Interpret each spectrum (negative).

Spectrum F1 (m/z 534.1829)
59.0138 / 646 C2H3O2-, 61.9883 / 1000, 71.0138 / 173 C3H3O2-, 73.0295 / 124 C3H5O2-, 85.0295 / 40 C4H5O2-, 89.0244 / 88 C3H5O3-,
101.0245 / 121 C4H5O3-, 113.0246 / 83 C5H5O3-, 135.0453 / 138 C8H7O2-, 153.0921 / 96 C9H13O2-, 161.0454 / 73 C6H9O5-, 427.1970 / 76,
475.2158 / 53
Call: Level 4: C22H32NO14-. Collision energy 27.5.

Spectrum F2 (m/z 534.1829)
59.0138 / 646 C2H3O2-, 61.9883 / 1000, 71.0138 / 173 C3H3O2-, 73.0295 / 124 C3H5O2-, 85.0295 / 40 C4H5O2-, 89.0244 / 88 C3H5O3-,
101.0245 / 121 C4H5O3-, 113.0246 / 83 C5H5O3-, 135.0453 / 138 C8H7O2-, 153.0921 / 96 C9H13O2-, 161.0454 / 73 C6H9O5-, 427.1970 / 76,
475.2158 / 53
Call: Precursor ion composition C22H32NO14-; no structure assigned. Collision energy 27.5.

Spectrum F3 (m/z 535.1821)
59.0138 / 986 C2H3O2-, 71.0138 / 619 C3H3O2-, 72.9931 / 79 C2HO3-, 85.0295 / 107 C4H5O2-, 89.0245 / 1000 C3H5O3-, 101.0245 / 287 C4H5O3-,
109.0296 / 74 C6H5O2-, 113.0245 / 242 C5H5O3-, 119.0350 / 394 C4H7O4-, 136.0166 / 125 C7H4O3-•, 151.0401 / 165 C8H7O3-, 153.0193 / 82 C7H5O4-,
161.0457 / 78 C6H9O5-, 179.0562 / 200 C6H11O6-, 237.0562 / 97 C15H9O3-, 249.0562 / 105 C16H9O3-, 264.0790 / 120 C17H12O3-•, 265.0506 / 142 C16H9O4-,
280.0738 / 204 C17H12O4-•, 295.0975 / 234 C18H15O4-, 325.1076 / 103, 355.1186 / 598 C20H19O6- (loss of C6H12O6)
Call: C26H31O12-; most likely C26H32O12 as [M-H]-. No structure assigned. (p = 1.00). Collision energy 27.5.

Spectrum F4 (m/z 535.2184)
59.0138 / 85 C2H3O2-, 71.0138 / 52 C3H3O2-, 117.0347 / 274 C8H5O-, 119.0502 / 328 C8H7O-, 145.0295 / 1000 C9H5O2-, 163.0401 / 334 C9H7O3-,
167.1077 / 64 C10H15O2-, 389.1815 / 48 C18H29O9- (loss of C9H6O2), 535.2182 / 253 precursor
Call: C27H35O11-; most likely C27H36O11 as [M-H]-. No structure assigned. (p = 0.99). Collision energy 27.5.

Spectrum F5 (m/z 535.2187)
59.0138 / 153 C2H3O2-, 117.0347 / 338 C8H5O-, 119.0503 / 132 C8H7O-, 145.0296 / 1000 C9H5O2-, 163.0402 / 184 C9H7O3-, 187.0400 / 51 C11H7O3-,
535.2191 / 208 precursor
Call: C27H35O11-; most likely C27H36O11 as [M-H]-. No structure assigned. (p = 0.99). Collision energy 27.5.

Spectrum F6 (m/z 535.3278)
59.0138 / 66 C2H3O2-, 61.9883 / 25, 87.0452 / 48 C4H7O2-, 135.0453 / 56 C8H7O2-, 161.0244 / 40 C9H5O3-, 311.0560 / 37,
405.2648 / 279 C24H37O5- (loss of C6H10O3), 406.2685 / 34, 445.2959 / 46 C27H41O5- (loss of C3H6O3), 469.2963 / 25 C29H41O5- (loss of CH6O3), 505.3172 / 501 C29H45O7- (loss of CH2O), 506.3202 / 73,
535.3274 / 1000 precursor
Call: C30H47O8-; most likely C30H48O8 as [M-H]-. No structure assigned. (p = 0.96). Collision energy 27.5.

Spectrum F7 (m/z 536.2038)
59.0138 / 196 C2H3O2-, 80.0506 / 97 C5H6N-, 122.0612 / 252 C7H8NO-, 123.0452 / 186 C7H7O2-, 124.0486 / 71, 133.0292 / 63 C8H5O2-,
134.0612 / 112 C8H8NO-, 135.0452 / 173 C8H7O2-, 152.0717 / 614 C8H10NO2-, 161.0245 / 210 C9H5O3-, 180.0663 / 96 C9H10NO3-, 188.0715 / 233 C11H10NO2-,
225.1032 / 86 C14H13N2O-, 253.0980 / 151 C15H13N2O2-, 267.1134 / 78, 295.1086 / 397 C17H15N2O3-, 307.1087 / 179 C18H15N2O3-, 460.1879 / 990 C26H26N3O5- (loss of C2H4O3),
461.1919 / 112, 504.1778 / 1000 C27H26N3O7- (loss of CH4O), 505.1817 / 111, 536.2091 / 241 precursor
Call: C28H30N3O8-; most likely C28H31N3O8 as [M-H]-. No structure assigned. (p = 0.96). Collision energy 27.5.

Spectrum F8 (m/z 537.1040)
59.0138 / 99 C2H3O2-, 61.9883 / 96, 72.9931 / 81 C2HO3-, 109.0296 / 259 C6H5O2-, 135.0452 / 197 C8H7O2-, 145.0296 / 102 C9H5O2-,
147.0453 / 192 C9H7O2-, 153.0194 / 98 C7H5O4-, 157.0295 / 74, 159.0452 / 147 C10H7O2-, 161.0244 / 140 C9H5O3-, 179.0347 / 59 C9H7O4-,
197.0453 / 61 C9H9O5-, 229.0141 / 364, 249.0555 / 70 C16H9O3-, 267.0663 / 215 C16H11O4-, 269.0820 / 133 C16H13O4-, 277.0502 / 125,
293.0458 / 60 C17H9O5-, 295.0612 / 201 C17H11O5-, 339.0509 / 1000 C18H11O7- (loss of C9H10O5), 340.0543 / 84
Call: C27H21O12-; most likely C27H22O12 as [M-H]-. No structure assigned. (p = 0.98). Collision energy 27.5.
Ranked candidates for C27H22O12 [M-H]-: O=C(OC(Cc1ccc(O)c(O)c1)C(=O)O)C1=Cc2cc(O)c(O)cc2C(c2ccc(O)c(O)c2)C1C(=O)O (0.09); O=C(O)C=Cc1ccc(O)c(O)c1C(=Cc1ccc(O)c(O)c1)C(=O)OC(Cc1ccc(O)c(O)c1)C(=O)O (0.03); something else (0.88)

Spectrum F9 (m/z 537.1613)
59.0139 / 69 C2H3O2-, 71.0138 / 30 C3H3O2-, 81.0346 / 33 C5H5O-, 83.0503 / 27 C5H7O-, 85.0294 / 31 C4H5O2-, 95.0503 / 64 C6H7O-,
108.0217 / 409 C6H4O2-•, 109.0296 / 330 C6H5O2-, 109.0654 / 36 C7H9O-, 121.0294 / 18 C7H5O2-, 123.0452 / 32 C7H7O2-, 135.0451 / 19 C8H7O2-,
135.0816 / 27 C9H11O-, 151.0401 / 28 C8H7O3-, 152.0115 / 449 C7H4O4-•, 153.0195 / 245 C7H5O4-, 177.0921 / 105 C11H13O2-, 221.0824 / 21 C12H13O4-,
315.0724 / 141 C13H15O9-, 339.0500 / 22, 493.1749 / 49, 537.1613 / 1000 precursor
Call: C25H29O13-; most likely C25H30O13 as [M-H]-. No structure assigned. (p = 0.95). Collision energy 27.5.

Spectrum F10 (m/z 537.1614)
59.0139 / 60 C2H3O2-, 65.0397 / 41 C5H5-, 72.9931 / 86 C2HO3-, 109.0296 / 276 C6H5O2-, 133.0296 / 91 C8H5O2-, 135.0089 / 110,
135.0453 / 150 C8H7O2-, 153.0194 / 1000 C7H5O4-, 161.0244 / 274 C9H5O3-, 179.0351 / 68 C9H7O4-, 197.0454 / 75 C9H9O5-, 331.0825 / 85 C17H15O7-,
339.0508 / 67
Call: C25H29O13-; most likely C25H30O13 as [M-H]-. No structure assigned. (p = 0.84). Collision energy 27.5.

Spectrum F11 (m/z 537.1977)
59.0138 / 108 C2H3O2-, 83.0138 / 50 C4H3O2-, 95.0503 / 73 C6H7O-, 109.0295 / 119 C6H5O2-, 123.0453 / 752 C7H7O2-, 135.0453 / 90 C8H7O2-,
147.0450 / 54 C9H7O2-, 153.0558 / 1000 C8H9O3-, 159.0453 / 44 C10H7O2-, 161.0244 / 67 C9H5O3-, 177.0920 / 103 C11H13O2-, 229.0139 / 124,
239.0920 / 49, 267.0660 / 75 C16H11O4-, 277.0507 / 42 C17H9O4-, 295.0609 / 69 C17H11O5-, 315.1085 / 148 C14H19O8-, 339.0508 / 341,
537.1983 / 439 precursor
Call: C26H33O12-; most likely C26H34O12 as [M-H]-. No structure assigned. (p = 0.90). Collision energy 27.5.
Ranked candidates for C26H34O12 [M-H]-: CC=C1C(OC2OC(CO)C(O)C(O)C2O)CC=C(C(=O)OC)C1CC(=O)OCCc1ccc(O)c(O)c1 (0.38); something else (0.62)

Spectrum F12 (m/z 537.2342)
59.0138 / 132 C2H3O2-, 117.0347 / 332 C8H5O-, 119.0502 / 125 C8H7O-, 145.0295 / 1000 C9H5O2-, 163.0401 / 183 C9H7O3-, 187.0400 / 61 C11H7O3-,
537.2339 / 241 precursor
Call: C27H37O11-; most likely C27H38O11 as [M-H]-. No structure assigned. (p = 0.99). Collision energy 27.5.

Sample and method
Source given for the study: Perilla frutescens
Instrument: Q Exactive
Title: Reference metabolome of Perilla frutescens, several tissues, redundant spectra removed
